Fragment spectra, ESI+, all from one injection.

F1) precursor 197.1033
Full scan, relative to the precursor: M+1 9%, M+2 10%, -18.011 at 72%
strong (>30%): 113.0822 [C4H9N4+ loss of C4H4O2] 137.0822 [C6H9N4+ loss of C2H4O2] 155.0929 [C6H11N4O+ loss of C2H2O] 179.0931 [C8H11N4O+ loss of H2O]
medium (5-30%): 71.0603 [C3H7N2+] 95.0603 [C5H7N2+] 96.0556 [C4H6N3+] 197.1036 [C8H13N4O2+ (precursor)]
weak (<5%): 68.0494 [C4H6N+]
C8H13N4O2+; most likely C8H12N4O2 as [M+H]+. No structure assigned. Observed at 5.9 min. CE 35.

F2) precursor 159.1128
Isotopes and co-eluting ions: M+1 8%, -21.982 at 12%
strong (>30%): 131.1179 [C6H15N2O+ loss of CO] 159.1129 [C7H15N2O2+ (precursor)]
medium (5-30%): 70.0650 [C4H8N+ loss of C3H7NO2] 73.0283 [C3H5O2+ loss of C4H10N2] 84.0807 [C5H10N+ loss of C2H5NO2] 88.0757 [C4H10NO+ loss of C3H5NO] 113.1073 [C6H13N2+ loss of CH2O2]
weak (<5%): 56.0494 75.0260 87.0916 93.0366 98.0600 [C5H8NO+ loss of C2H7NO]
Ion formula C7H15N2O2+; adduct and structure open. Class: Diazinanes. Observed at 5.9 min. CE 35.

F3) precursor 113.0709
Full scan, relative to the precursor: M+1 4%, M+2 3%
strong (>30%): 83.0603 [C4H7N2+ loss of CH2O] 113.0709 [C5H9N2O+ (precursor)]
medium (5-30%): 54.0338 [C3H4N+ loss of C2H5NO] 56.0494 [C3H6N+ loss of C2H3NO] 69.0446 [C3H5N2+ loss of C2H4O] 70.0286 [C3H4NO+ loss of C2H5N] 70.0650 [C4H8N+ loss of HNCO] 71.0602 [C3H7N2+ loss of C2H2O] 84.0681 84.0807 85.0759 [C4H9N2+ loss of CO] 95.0603 [C5H7N2+ loss of H2O] 96.0079 96.0806
Ion formula C5H9N2O+; adduct and structure open. Observed at 5.9 min. CE 35.

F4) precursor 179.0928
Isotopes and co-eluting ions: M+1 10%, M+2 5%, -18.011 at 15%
strong (>30%): 95.0602 [C5H7N2+ loss of C3H4N2O] 137.0821 [C6H9N4+ loss of C2H2O]
medium (5-30%): 68.0494 [C4H6N+] 69.0446 [C3H5N2+] 97.0395 [C4H5N2O+ loss of C4H6N2] 110.0712 [C5H8N3+ loss of C3H3NO] 120.0556 [C6H6N3+ loss of C2H5NO] 179.0929 [C8H11N4O+ (precursor)]
weak (<5%): 93.0447 96.0442 [C5H6NO+ loss of C3H5N3] 96.0555 133.1011 161.0820
Ion formula C8H11N4O+; adduct and structure open. Observed at 6.0 min. CE 35.

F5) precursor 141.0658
strong (>30%): 95.0855 97.0396 [C4H5N2O+ loss of C2H4O] 99.0746 123.0554 [C6H7N2O+ loss of H2O] 123.0747 141.0660 [C6H9N2O2+ (precursor)]
medium (5-30%): 56.0494 [C3H6N+ loss of C3H3NO2] 58.0287 [C2H4NO+ loss of C4H5NO] 67.0542 [C5H7+ loss of CH2N2O2] 70.0651 [C4H8N+ loss of C2HNO2] 95.0604 [C5H7N2+ loss of CH2O2] 98.0713 113.0709 [C5H9N2O+ loss of CO] 123.0806
Ion formula C6H9N2O2+; adduct and structure open. Observed at 6.0 min. CE 35.

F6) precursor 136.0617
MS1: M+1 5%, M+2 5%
strong (>30%): 136.0618 [C5H6N5+ (precursor)]
medium (5-30%): 119.0352 [C5H3N4+ loss of NH3]
weak (<5%): 67.0290 [C3H3N2+ loss of C2H3N3] 91.0542 92.0242 [C4H2N3+ loss of CH4N2] 94.0399 [C4H4N3+ loss of CH2N2] 95.0603 109.0508 [C4H5N4+ loss of HCN] 112.0505
C5H5N5, seen as [M+H]+. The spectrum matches Adenine, c1nc(N)c2nc[nH]c2n1 (MSI level 2). Compound class: Organoheterocyclic compounds > Imidazopyrimidines. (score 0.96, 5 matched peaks). Observed at 6.0 min. CE 35.

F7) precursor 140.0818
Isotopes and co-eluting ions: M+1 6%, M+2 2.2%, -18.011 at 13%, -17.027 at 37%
strong (>30%): 98.0713 [C4H8N3+ loss of C2H2O] 122.0714 [C6H8N3+ loss of H2O] 140.0819 [C6H10N3O+ (precursor)]
medium (5-30%): 57.0447 [C2H5N2+ loss of C4H5NO] 58.0287 [C2H4NO+ loss of C4H6N2] 98.9842 99.0553 [C4H7N2O+ loss of C2H3N]
weak (<5%): 54.0338 71.0603 [C3H7N2+ loss of C3H3NO] 81.0447 [C4H5N2+ loss of C2H5NO] 95.0604 [C5H7N2+ loss of CH3NO]
C6H10N3O+; most likely C6H9N3O as [M+H]+. No structure assigned. Class: Organonitrogen compounds. Observed at 6.0 min. CE 35.
Possible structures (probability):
  N-(3-methyl-1H-imidazol-3-ium-5-yl)acetamide, CC(=O)Nc1c[n+](C)c[nH]1 as [M+H]+ (0.06)
  N-(1-methylpyrazol-4-yl)acetamide, CC(=O)Nc1cnn(C)c1 as [M+H]+ (0.06)
  something else (0.88)

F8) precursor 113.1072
strong (>30%): 83.0603 [C4H7N2+ loss of C2H6] 113.1073 [C6H13N2+ (precursor)]
medium (5-30%): 54.0337 [C3H4N+ loss of C3H9N] 56.0494 [C3H6N+ loss of C3H7N] 69.0447 [C3H5N2+ loss of C3H8] 70.0286 70.0650 [C4H8N+ loss of C2H5N] 85.0760 [C4H9N2+ loss of C2H4] 95.0603 96.0079
weak (<5%): 71.0602 [C3H7N2+ loss of C3H6] 84.0681 84.0807 [C5H10N+ loss of CH3N] 96.0807 [C6H10N+ loss of NH3]
Ion formula C6H13N2+; adduct and structure open. May be an in-source fragment. Observed at 6.0 min. CE 35.

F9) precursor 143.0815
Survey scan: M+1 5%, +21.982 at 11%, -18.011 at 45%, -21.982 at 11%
strong (>30%): 71.0603 [C3H7N2+ loss of C3H4O2] 72.0444 [C3H6NO+ loss of C3H5NO] 79.0178 [C5H3O+ loss of CH8N2O] 87.0917 [C4H11N2+ loss of C2O2] 115.0866 [C5H11N2O+ loss of CO] 125.0711 [C6H9N2O+ loss of H2O] 143.0817 [C6H11N2O2+ (precursor)]
medium (5-30%): 70.0651 [C4H8N+ loss of C2H3NO2] 75.0261 93.0366 97.0076 115.0574 115.1230 120.0237
Ion formula C6H11N2O2+; adduct and structure open. Observed at 6.0 min. CE 35.

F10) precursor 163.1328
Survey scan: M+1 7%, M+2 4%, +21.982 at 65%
strong (>30%): 54.0338 55.0542 [C4H7+] 57.0698 [C4H9+] 89.0597 [C4H9O2+ loss of C4H10O] 122.0714
medium (5-30%): 79.0542 [C6H7+ loss of C2H12O3] 81.0447 82.0525 107.0702 [C4H11O3+ loss of C4H8] 107.0855 123.0791 139.9821 140.0300 140.0818
C8H19O3+; most likely C8H18O3 as [M+H]+. No structure assigned. Observed at 6.0 min. CE 35.

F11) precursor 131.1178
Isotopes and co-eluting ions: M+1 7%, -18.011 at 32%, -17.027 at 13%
strong (>30%): 131.1179 [C6H15N2O+ (precursor)]
medium (5-30%): 70.0650 [C4H8N+ loss of C2H7NO] 87.0040 88.0756 [C4H10NO+ loss of C2H5N] 93.0366 113.9636
weak (<5%): 56.0494 [C3H6N+ loss of C3H9NO] 75.0260 84.0807 [C5H10N+ loss of CH5NO] 85.0759 [C4H9N2+ loss of C2H6O] 97.0094 113.1072 [C6H13N2+ loss of H2O] 115.9640 129.1022
Ion formula C6H15N2O+; adduct and structure open. Class: Diazinanes. May be an in-source fragment. Observed at 6.0 min. CE 35.

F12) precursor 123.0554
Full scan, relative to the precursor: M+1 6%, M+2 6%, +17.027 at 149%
strong (>30%): 80.0494 [C5H6N+ loss of HNCO] 123.0554 [C6H7N2O+ (precursor)]
medium (5-30%): 56.9648 79.0178 96.0443 [C5H6NO+ loss of HCN]
weak (<5%): 53.0386 [C4H5+ loss of C2H2N2O] 67.0542 70.0125 78.0338 [C5H4N+ loss of CH3NO] 81.0698 88.0232 95.0491 95.0603 111.0554
[M+H]+ of C6H6N2O. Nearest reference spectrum Nicotinamide, NC(=O)c1cccnc1; the fit is partial, so an isomer is as likely. Could also be Isonicotinamide (NC(=O)c1ccncc1). Belongs to Pyridines and derivatives. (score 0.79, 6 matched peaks). Observed at 6.0 min. CE 35.

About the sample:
Source: Homo sapiens
Mass spectrometer: Thermo Orbitrap Fusion Lumos Tribrid
Material: pre-infusion CD19 CAR-T cells
Clinical group: leukemia
Method: reversed-phase positive mode
Sample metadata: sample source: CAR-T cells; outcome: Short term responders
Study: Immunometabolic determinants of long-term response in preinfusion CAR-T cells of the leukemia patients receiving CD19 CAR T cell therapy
